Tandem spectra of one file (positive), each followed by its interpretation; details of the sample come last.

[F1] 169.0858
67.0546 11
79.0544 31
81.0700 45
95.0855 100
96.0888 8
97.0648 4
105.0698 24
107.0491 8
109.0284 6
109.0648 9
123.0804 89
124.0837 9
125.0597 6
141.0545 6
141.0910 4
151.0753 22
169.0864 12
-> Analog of Terrein (CCCC1CC(=O)C(=O)C1=O); mass difference +14.0157, +CH2. (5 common, 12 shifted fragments) So [M+H]+ of C9H12O3. Probably one more CH2 (methylated form or homolog); the site is not known. Treat the relationship as a lead only. Retention time: 120 s.
Assigned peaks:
67.0546: C5H7+
79.0544: C6H7+
81.0700: C6H9+
95.0855: C7H11+
97.0648: C6H9O+
105.0698: C8H9+
107.0491: C7H7O+
109.0284: C6H5O2+
109.0648: C7H9O+
123.0804: C8H11O+
125.0597: C7H9O2+
141.0910: C8H13O2+
151.0753: C9H11O2+
169.0864: C9H13O3+ (precursor)

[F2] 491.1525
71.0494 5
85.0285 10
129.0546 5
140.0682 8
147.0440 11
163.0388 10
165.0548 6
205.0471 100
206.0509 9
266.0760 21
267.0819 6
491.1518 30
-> Likely formula C22H28O11 ([M+Na]+, ion C22H28NaO11+). Retention time: 124 s.
Assigned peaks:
71.0494: C4H7O+
85.0285: C4H5O2+
129.0546: C6H9O3+
147.0440: C9H7O2+
163.0388: C9H7O3+
165.0548: C9H9O3+
205.0471: C9H10NaO4+
266.0760: C11H15NaO6+•
491.1518: C22H28NaO11+ (precursor)
Structure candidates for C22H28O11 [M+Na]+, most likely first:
COc1cc(C(=O)C(CO)Oc2c(OC)cc(C(O)C(O)CO)cc2OC)cc(OC)c1O (in silico) (0.19)
something else (0.81)

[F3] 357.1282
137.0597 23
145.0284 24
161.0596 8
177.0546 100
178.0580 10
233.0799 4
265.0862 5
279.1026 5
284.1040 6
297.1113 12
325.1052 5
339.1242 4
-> No annotation. Retention time: 124 s.

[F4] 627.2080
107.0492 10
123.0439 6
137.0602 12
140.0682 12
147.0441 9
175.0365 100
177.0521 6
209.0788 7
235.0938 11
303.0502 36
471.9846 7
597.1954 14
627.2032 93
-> Unassigned. Retention time: 125 s.

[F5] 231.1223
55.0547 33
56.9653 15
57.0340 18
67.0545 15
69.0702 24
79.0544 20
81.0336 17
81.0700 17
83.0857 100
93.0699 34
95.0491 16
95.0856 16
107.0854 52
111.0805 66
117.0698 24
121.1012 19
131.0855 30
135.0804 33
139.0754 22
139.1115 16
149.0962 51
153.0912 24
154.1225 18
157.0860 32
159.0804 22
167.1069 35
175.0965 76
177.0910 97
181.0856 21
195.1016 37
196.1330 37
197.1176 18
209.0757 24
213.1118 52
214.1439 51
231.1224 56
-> The ion is C11H19O5+. Retention time: 126 s.
Assigned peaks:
55.0547: C4H7+
57.0340: C3H5O+
67.0545: C5H7+
69.0702: C5H9+
79.0544: C6H7+
81.0336: C5H5O+
81.0700: C6H9+
83.0857: C6H11+
93.0699: C7H9+
95.0491: C6H7O+
95.0856: C7H11+
107.0854: C8H11+
111.0805: C7H11O+
117.0698: C9H9+
121.1012: C9H13+
131.0855: C10H11+
135.0804: C9H11O+
139.0754: C8H11O2+
139.1115: C9H15O+
149.0962: C10H13O+
153.0912: C9H13O2+
157.0860: C8H13O3+
159.0804: C11H11O+
167.1069: C10H15O2+
175.0965: C8H15O4+
177.0910: C11H13O2+
181.0856: C10H13O3+
195.1016: C11H15O3+
213.1118: C11H17O4+
231.1224: C11H19O5+ (precursor)

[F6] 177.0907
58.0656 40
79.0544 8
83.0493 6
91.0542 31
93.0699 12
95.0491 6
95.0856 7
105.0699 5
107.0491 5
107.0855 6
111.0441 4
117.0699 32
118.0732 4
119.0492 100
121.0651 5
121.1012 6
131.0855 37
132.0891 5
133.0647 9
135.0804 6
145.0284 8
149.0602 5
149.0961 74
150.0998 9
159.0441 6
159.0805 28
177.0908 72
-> The ion is C11H13O2+. May be an in-source fragment of F5. Retention time: 127 s.
Assigned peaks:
79.0544: C6H7+
83.0493: C5H7O+
91.0542: C7H7+
93.0699: C7H9+
95.0491: C6H7O+
95.0856: C7H11+
105.0699: C8H9+
107.0491: C7H7O+
107.0855: C8H11+
111.0441: C6H7O2+
117.0699: C9H9+
119.0492: C8H7O+
121.0651: C8H9O+
121.1012: C9H13+
131.0855: C10H11+
133.0647: C9H9O+
135.0804: C9H11O+
149.0602: C9H9O2+
149.0961: C10H13O+
159.0805: C11H11O+
177.0908: C11H13O2+ (precursor)

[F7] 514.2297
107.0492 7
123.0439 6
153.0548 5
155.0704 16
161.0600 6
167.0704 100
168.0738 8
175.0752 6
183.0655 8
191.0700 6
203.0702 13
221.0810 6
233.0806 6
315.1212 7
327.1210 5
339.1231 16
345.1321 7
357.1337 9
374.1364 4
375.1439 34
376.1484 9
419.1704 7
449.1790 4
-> Likely formula C24H32O11 ([M+NH4]+, ion C24H36NO11+). Retention time: 127 s.
Assigned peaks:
107.0492: C7H7O+
123.0439: C7H7O2+
153.0548: C8H9O3+
155.0704: C8H11O3+
161.0600: C10H9O2+
167.0704: C9H11O3+
175.0752: C11H11O2+
183.0655: C9H11O4+
191.0700: C11H11O3+
203.0702: C12H11O3+
221.0810: C12H13O4+
233.0806: C13H13O4+
419.1704: C22H27O8+
449.1790: C23H29O9+

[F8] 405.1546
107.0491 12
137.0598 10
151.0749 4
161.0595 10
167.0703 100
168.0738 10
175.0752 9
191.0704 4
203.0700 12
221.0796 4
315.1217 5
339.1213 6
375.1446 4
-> The ion is C21H25O8+. Retention time: 128 s.
Assigned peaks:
107.0491: C7H7O+
137.0598: C8H9O2+
151.0749: C9H11O2+
161.0595: C10H9O2+
167.0703: C9H11O3+
175.0752: C11H11O2+
191.0704: C11H11O3+
203.0700: C12H11O3+
221.0796: C12H13O4+
315.1217: C18H19O5+
339.1213: C20H19O5+
375.1446: C20H23O7+

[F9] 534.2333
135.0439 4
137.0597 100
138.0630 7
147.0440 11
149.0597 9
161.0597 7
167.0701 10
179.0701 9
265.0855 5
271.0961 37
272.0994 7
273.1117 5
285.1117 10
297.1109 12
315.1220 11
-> Likely formula C27H32O10 ([M+NH4]+, ion C27H36NO10+). Likely class: Dibenzylbutane lignans. Retention time: 130 s.
Assigned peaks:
135.0439: C8H7O2+
137.0597: C8H9O2+
147.0440: C9H7O2+
149.0597: C9H9O2+
161.0597: C10H9O2+
167.0701: C9H11O3+
179.0701: C10H11O3+
265.0855: C17H13O3+
271.0961: C16H15O4+
273.1117: C16H17O4+
285.1117: C17H17O4+
297.1109: C18H17O4+
315.1220: C18H19O5+
Structure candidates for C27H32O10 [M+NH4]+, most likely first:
COc1cc(C(O)C(CO)Oc2ccc(C(O)C(CO)c3ccc(O)c(OC)c3)cc2OC)ccc1O (0.44)
COc1cc(C(O)C(CO)Oc2ccc(C(O)C(CO)Oc3ccccc3OC)cc2OC)ccc1O (0.06)
something else (0.50)

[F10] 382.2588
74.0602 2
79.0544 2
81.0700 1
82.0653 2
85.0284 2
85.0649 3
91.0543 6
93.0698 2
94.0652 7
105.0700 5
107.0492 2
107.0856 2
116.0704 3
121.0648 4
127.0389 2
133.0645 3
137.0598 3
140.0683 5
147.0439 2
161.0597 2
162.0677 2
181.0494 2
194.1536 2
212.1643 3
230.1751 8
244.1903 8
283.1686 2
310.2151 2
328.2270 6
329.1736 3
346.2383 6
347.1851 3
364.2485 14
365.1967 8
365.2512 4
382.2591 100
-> Likely formula C21H35NO5 ([M+H]+, ion C21H36NO5+). Retention time: 131 s.
Assigned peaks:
74.0602: C3H8NO+
79.0544: C6H7+
81.0700: C6H9+
82.0653: C5H8N+
85.0284: C4H5O2+
85.0649: C5H9O+
91.0543: C7H7+
93.0698: C7H9+
94.0652: C6H8N+
105.0700: C8H9+
107.0492: C7H7O+
107.0856: C8H11+
116.0704: C5H10NO2+
121.0648: C8H9O+
127.0389: C6H7O3+
133.0645: C9H9O+
137.0598: C8H9O2+
147.0439: C9H7O2+
161.0597: C10H9O2+
162.0677: C10H10O2+•
181.0494: C9H9O4+
194.1536: C12H20NO+
212.1643: C12H22NO2+
230.1751: C12H24NO3+
244.1903: C13H26NO3+
283.1686: C19H23O2+
310.2151: C21H28NO+
328.2270: C21H30NO2+
346.2383: C21H32NO3+
364.2485: C21H34NO4+
382.2591: C21H36NO5+ (precursor)

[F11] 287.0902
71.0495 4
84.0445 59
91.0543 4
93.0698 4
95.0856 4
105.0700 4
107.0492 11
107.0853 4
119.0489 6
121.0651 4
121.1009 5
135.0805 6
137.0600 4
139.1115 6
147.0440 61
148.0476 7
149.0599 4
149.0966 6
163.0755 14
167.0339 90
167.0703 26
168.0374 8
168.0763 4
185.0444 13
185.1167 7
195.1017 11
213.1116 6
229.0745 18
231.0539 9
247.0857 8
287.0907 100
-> The ion is C16H15O5+. May be an in-source fragment. Retention time: 131 s.
Assigned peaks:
71.0495: C4H7O+
91.0543: C7H7+
93.0698: C7H9+
105.0700: C8H9+
107.0492: C7H7O+
107.0853: C8H11+
119.0489: C8H7O+
121.0651: C8H9O+
135.0805: C9H11O+
137.0600: C8H9O2+
147.0440: C9H7O2+
149.0599: C9H9O2+
163.0755: C10H11O2+
167.0339: C8H7O4+
167.0703: C9H11O3+
185.0444: C8H9O5+
287.0907: C16H15O5+ (precursor)

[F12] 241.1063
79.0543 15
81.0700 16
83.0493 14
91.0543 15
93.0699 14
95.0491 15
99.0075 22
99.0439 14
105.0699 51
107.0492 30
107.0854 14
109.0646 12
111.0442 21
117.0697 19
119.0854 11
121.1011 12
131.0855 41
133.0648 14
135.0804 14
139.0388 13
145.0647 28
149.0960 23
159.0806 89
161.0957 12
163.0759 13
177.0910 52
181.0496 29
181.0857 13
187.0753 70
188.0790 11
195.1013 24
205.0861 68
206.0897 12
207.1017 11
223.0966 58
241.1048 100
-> No confident match or formula. Retention time: 131 s.

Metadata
Source: Mus musculus
Instrument: Q Exactive
Study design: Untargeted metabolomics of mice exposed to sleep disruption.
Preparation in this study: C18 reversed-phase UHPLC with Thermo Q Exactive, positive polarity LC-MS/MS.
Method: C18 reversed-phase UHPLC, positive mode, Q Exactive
Treatment: sleep disruption (group not specified)
Strain: C57BL/6N
Data set: ONR MouseStudy
Keywords: Sleep disruption
